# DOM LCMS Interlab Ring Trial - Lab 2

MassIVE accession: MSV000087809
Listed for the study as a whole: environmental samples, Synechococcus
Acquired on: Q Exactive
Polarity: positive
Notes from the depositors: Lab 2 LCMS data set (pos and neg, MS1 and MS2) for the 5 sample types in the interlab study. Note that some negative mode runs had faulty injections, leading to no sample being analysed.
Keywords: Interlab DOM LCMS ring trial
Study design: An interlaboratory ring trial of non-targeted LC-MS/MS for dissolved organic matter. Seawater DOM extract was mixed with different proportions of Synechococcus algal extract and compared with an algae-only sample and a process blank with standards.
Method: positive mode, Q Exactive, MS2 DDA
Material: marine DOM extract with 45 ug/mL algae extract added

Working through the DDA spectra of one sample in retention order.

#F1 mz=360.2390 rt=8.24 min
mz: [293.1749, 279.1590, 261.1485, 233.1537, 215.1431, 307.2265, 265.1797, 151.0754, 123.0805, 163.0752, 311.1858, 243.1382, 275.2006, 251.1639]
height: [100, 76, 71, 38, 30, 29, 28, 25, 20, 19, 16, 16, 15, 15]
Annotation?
C18H34NO6+; most likely C18H30O6 as [M+NH4]+. No structure assigned.
Assigned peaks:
311.1858 = C17H27O5+
293.1749 = C17H25O4+
279.1590 = C16H23O4+
265.1797 = C16H25O3+
261.1485 = C16H21O3+
251.1639 = C15H23O3+
243.1382 = C16H19O2+
233.1537 = C15H21O2+
215.1431 = C15H19O+
163.0752 = C10H11O2+
151.0754 = C9H11O2+

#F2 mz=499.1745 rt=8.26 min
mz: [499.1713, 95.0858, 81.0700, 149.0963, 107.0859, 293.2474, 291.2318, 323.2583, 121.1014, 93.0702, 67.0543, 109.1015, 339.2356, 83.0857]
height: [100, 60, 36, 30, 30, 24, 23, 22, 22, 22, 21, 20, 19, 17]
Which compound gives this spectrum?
Formula C25H32O8 ([M+K]+), rings plus double bonds: 10. No structure assigned.
Assigned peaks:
499.1713 = C25H32KO8+ (precursor)
149.0963 = C10H13O+
121.1014 = C9H13+
109.1015 = C8H13+
107.0859 = C8H11+
95.0858 = C7H11+
93.0702 = C7H9+
83.0857 = C6H11+
81.0700 = C6H9+
67.0543 = C5H7+

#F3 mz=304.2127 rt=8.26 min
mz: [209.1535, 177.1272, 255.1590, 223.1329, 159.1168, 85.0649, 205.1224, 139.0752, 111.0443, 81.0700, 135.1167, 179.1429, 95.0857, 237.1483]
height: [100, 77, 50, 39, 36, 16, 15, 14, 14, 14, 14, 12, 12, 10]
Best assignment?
The ion is C15H30NO5+.
Assigned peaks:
255.1590 = C14H23O4+
237.1483 = C14H21O3+
223.1329 = C13H19O3+
209.1535 = C13H21O2+
205.1224 = C13H17O2+
179.1429 = C12H19O+
177.1272 = C12H17O+
159.1168 = C12H15+
139.0752 = C8H11O2+
135.1167 = C10H15+
111.0443 = C6H7O2+
95.0857 = C7H11+
85.0649 = C5H9O+
81.0700 = C6H9+

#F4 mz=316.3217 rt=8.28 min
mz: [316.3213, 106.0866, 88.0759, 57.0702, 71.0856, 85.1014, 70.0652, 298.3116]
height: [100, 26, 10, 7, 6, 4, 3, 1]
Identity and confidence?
The ion is C19H42NO2+.
Assigned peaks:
316.3213 = C19H42NO2+ (precursor)
85.1014 = C6H13+
71.0856 = C5H11+
57.0702 = C4H9+

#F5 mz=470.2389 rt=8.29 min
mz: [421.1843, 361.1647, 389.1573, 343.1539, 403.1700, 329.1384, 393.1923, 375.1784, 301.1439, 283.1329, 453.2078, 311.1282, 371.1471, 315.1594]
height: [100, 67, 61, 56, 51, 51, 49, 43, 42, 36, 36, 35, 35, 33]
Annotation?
C23H36NO9+; most likely C23H32O9 as [M+NH4]+. No structure assigned.
Assigned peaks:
421.1843 = C22H29O8+
393.1923 = C21H29O7+
361.1647 = C20H25O6+
343.1539 = C20H23O5+

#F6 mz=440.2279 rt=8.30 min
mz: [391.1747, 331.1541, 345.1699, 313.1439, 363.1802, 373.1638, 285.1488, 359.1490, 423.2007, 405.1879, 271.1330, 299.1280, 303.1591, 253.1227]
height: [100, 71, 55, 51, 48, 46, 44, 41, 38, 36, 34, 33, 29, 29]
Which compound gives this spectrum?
C22H34NO8+; most likely C22H30O8 as [M+NH4]+. No structure assigned.
Assigned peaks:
423.2007 = C22H31O8+
391.1747 = C21H27O7+
373.1638 = C21H25O6+
363.1802 = C20H27O6+
359.1490 = C20H23O6+
345.1699 = C20H25O5+
331.1541 = C19H23O5+
313.1439 = C19H21O4+
303.1591 = C18H23O4+

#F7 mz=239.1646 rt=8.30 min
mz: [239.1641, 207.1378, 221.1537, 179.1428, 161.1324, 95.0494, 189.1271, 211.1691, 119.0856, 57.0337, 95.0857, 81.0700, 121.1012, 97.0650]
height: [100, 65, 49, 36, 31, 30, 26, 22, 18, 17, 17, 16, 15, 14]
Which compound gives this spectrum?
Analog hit: Methyl jasmonate | CCC=CCC1C(=O)CCC1CC(=O)OC | [M+H]+ | delta +14.0157 | +CH2. Likely C14H22O3, observed as [M+H]+. The link is tentative.
Assigned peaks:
239.1641 = C14H23O3+ (precursor)
221.1537 = C14H21O2+
207.1378 = C13H19O2+
189.1271 = C13H17O+
179.1428 = C12H19O+
161.1324 = C12H17+
121.1012 = C9H13+
119.0856 = C9H11+
97.0650 = C6H9O+
95.0857 = C7H11+
95.0494 = C6H7O+
81.0700 = C6H9+
57.0337 = C3H5O+

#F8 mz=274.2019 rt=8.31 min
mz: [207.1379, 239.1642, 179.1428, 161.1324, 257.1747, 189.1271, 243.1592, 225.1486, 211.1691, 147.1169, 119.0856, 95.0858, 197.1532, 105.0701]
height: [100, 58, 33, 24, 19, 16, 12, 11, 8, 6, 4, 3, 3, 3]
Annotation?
The ion is C14H28NO4+.
Assigned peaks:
257.1747 = C14H25O4+
243.1592 = C13H23O4+
239.1642 = C14H23O3+
225.1486 = C13H21O3+
211.1691 = C13H23O2+
207.1379 = C13H19O2+
189.1271 = C13H17O+
179.1428 = C12H19O+
161.1324 = C12H17+
147.1169 = C11H15+
119.0856 = C9H11+

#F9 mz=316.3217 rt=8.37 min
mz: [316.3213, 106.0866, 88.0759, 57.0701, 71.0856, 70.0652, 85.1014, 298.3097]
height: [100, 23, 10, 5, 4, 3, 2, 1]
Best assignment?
The ion is C19H42NO2+.
Assigned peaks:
316.3213 = C19H42NO2+ (precursor)
85.1014 = C6H13+
71.0856 = C5H11+
57.0701 = C4H9+

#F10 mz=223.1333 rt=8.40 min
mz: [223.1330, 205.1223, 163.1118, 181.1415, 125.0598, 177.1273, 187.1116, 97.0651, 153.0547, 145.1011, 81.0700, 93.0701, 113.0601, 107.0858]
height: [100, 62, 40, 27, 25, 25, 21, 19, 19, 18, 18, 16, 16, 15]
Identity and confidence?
The ion is C13H19O3+.
Assigned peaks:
223.1330 = C13H19O3+ (precursor)
205.1223 = C13H17O2+
187.1116 = C13H15O+
177.1273 = C12H17O+
163.1118 = C11H15O+
153.0547 = C8H9O3+
145.1011 = C11H13+
125.0598 = C7H9O2+
113.0601 = C6H9O2+
107.0858 = C8H11+
97.0651 = C6H9O+
93.0701 = C7H9+
81.0700 = C6H9+

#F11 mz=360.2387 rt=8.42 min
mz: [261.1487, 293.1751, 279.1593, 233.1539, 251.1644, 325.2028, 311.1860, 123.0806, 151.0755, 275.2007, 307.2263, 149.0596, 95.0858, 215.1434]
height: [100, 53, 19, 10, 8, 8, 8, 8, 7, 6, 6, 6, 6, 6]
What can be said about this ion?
C18H34NO6+; most likely C18H30O6 as [M+NH4]+. No structure assigned.
Assigned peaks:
311.1860 = C17H27O5+
293.1751 = C17H25O4+
279.1593 = C16H23O4+
261.1487 = C16H21O3+
251.1644 = C15H23O3+
233.1539 = C15H21O2+
215.1434 = C15H19O+
151.0755 = C9H11O2+
149.0596 = C9H9O2+
95.0858 = C7H11+

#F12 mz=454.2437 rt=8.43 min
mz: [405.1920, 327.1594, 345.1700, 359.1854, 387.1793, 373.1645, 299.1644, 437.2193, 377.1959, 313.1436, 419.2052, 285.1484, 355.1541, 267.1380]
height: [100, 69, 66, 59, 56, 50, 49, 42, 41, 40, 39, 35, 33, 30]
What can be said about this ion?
C23H36NO8+; most likely C23H32O8 as [M+NH4]+. No structure assigned.
Assigned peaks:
419.2052 = C23H31O7+
405.1920 = C22H29O7+
387.1793 = C22H27O6+
377.1959 = C21H29O6+
373.1645 = C21H25O6+
359.1854 = C21H27O5+
355.1541 = C21H23O5+
345.1700 = C20H25O5+
327.1594 = C20H23O4+

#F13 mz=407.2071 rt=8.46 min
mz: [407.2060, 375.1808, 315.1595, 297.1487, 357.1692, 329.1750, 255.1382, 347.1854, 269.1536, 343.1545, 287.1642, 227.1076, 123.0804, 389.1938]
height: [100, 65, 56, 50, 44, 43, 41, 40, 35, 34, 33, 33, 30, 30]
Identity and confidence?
The ion is C22H31O7+.
Assigned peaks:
407.2060 = C22H31O7+ (precursor)
375.1808 = C21H27O6+
357.1692 = C21H25O5+
347.1854 = C20H27O5+
343.1545 = C20H23O5+
329.1750 = C20H25O4+
315.1595 = C19H23O4+
297.1487 = C19H21O3+
287.1642 = C18H23O3+
269.1536 = C18H21O2+
255.1382 = C17H19O2+
227.1076 = C15H15O2+

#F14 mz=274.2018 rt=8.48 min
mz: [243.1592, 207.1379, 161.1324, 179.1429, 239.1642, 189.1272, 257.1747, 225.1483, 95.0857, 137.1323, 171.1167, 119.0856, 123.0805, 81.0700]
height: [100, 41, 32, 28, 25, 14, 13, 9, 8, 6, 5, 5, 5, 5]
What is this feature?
The ion is C14H28NO4+.
Assigned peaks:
257.1747 = C14H25O4+
243.1592 = C13H23O4+
239.1642 = C14H23O3+
225.1483 = C13H21O3+
207.1379 = C13H19O2+
189.1272 = C13H17O+
179.1429 = C12H19O+
171.1167 = C13H15+
161.1324 = C12H17+
137.1323 = C10H17+
119.0856 = C9H11+
95.0857 = C7H11+
81.0700 = C6H9+

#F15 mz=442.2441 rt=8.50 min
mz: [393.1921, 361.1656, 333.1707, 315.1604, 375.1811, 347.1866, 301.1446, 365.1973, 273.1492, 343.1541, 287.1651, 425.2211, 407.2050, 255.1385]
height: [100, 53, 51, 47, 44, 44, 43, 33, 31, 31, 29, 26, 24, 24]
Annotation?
C22H36NO8+; most likely C22H32O8 as [M+NH4]+. No structure assigned.
Assigned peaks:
407.2050 = C22H31O7+
393.1921 = C21H29O7+
375.1811 = C21H27O6+
365.1973 = C20H29O6+
361.1656 = C20H25O6+
347.1866 = C20H27O5+
343.1541 = C20H23O5+
333.1707 = C19H25O5+
315.1604 = C19H23O4+

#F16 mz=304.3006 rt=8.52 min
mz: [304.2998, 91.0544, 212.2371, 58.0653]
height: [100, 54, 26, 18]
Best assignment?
Benzododecinium, CCCCCCCCCCCC[N+](C)(C)Cc1ccccc1 or a close isomer (C21H38N, [M]+).
Assigned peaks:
304.2998 = C21H38N+ (precursor)
212.2371 = C14H30N+
91.0544 = C7H7+
58.0653 = C3H8N+
Candidates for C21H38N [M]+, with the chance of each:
Benzododecinium, CCCCCCCCCCCC[N+](C)(C)Cc1ccccc1: 0.97
none of these: 0.03

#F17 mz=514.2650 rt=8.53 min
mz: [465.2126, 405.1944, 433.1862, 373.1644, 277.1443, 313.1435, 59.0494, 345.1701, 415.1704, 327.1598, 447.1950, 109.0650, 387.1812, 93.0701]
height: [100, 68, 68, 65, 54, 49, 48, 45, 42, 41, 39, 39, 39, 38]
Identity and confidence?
C25H40NO10+; most likely C25H36O10 as [M+NH4]+. No structure assigned.
Assigned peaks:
465.2126 = C24H33O9+
433.1862 = C23H29O8+
387.1812 = C22H27O6+
277.1443 = C16H21O4+
109.0650 = C7H9O+
93.0701 = C7H9+
59.0494 = C3H7O+

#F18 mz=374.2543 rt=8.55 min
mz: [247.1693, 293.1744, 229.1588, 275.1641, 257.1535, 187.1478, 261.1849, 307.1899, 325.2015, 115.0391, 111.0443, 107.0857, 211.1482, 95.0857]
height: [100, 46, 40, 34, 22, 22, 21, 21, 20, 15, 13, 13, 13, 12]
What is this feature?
C19H36NO6+; most likely C19H32O6 as [M+NH4]+. No structure assigned.
Assigned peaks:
325.2015 = C18H29O5+
307.1899 = C18H27O4+
293.1744 = C17H25O4+
275.1641 = C17H23O3+
261.1849 = C17H25O2+
257.1535 = C17H21O2+
247.1693 = C16H23O2+
229.1588 = C16H21O+
211.1482 = C16H19+
187.1478 = C14H19+
115.0391 = C5H7O3+
111.0443 = C6H7O2+
107.0857 = C8H11+
95.0857 = C7H11+

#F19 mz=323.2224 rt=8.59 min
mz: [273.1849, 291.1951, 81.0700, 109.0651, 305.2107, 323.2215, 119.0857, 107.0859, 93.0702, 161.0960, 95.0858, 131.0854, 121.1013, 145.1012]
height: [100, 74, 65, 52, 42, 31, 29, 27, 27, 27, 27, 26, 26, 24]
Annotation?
The ion is C19H31O4+.
Assigned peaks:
323.2215 = C19H31O4+ (precursor)
305.2107 = C19H29O3+
291.1951 = C18H27O3+
273.1849 = C18H25O2+
161.0960 = C11H13O+
145.1012 = C11H13+
131.0854 = C10H11+
121.1013 = C9H13+
119.0857 = C9H11+
109.0651 = C7H9O+
107.0859 = C8H11+
95.0858 = C7H11+
93.0702 = C7H9+
81.0700 = C6H9+

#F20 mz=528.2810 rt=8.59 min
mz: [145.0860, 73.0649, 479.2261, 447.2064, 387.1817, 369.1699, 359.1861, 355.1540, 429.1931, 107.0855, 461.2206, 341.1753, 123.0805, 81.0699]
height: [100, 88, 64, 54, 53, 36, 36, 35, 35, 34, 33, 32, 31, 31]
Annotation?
C26H42NO10+; most likely C26H38O10 as [M+NH4]+. No structure assigned.
Assigned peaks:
479.2261 = C25H35O9+
145.0860 = C7H13O3+
107.0855 = C8H11+
81.0699 = C6H9+
73.0649 = C4H9O+
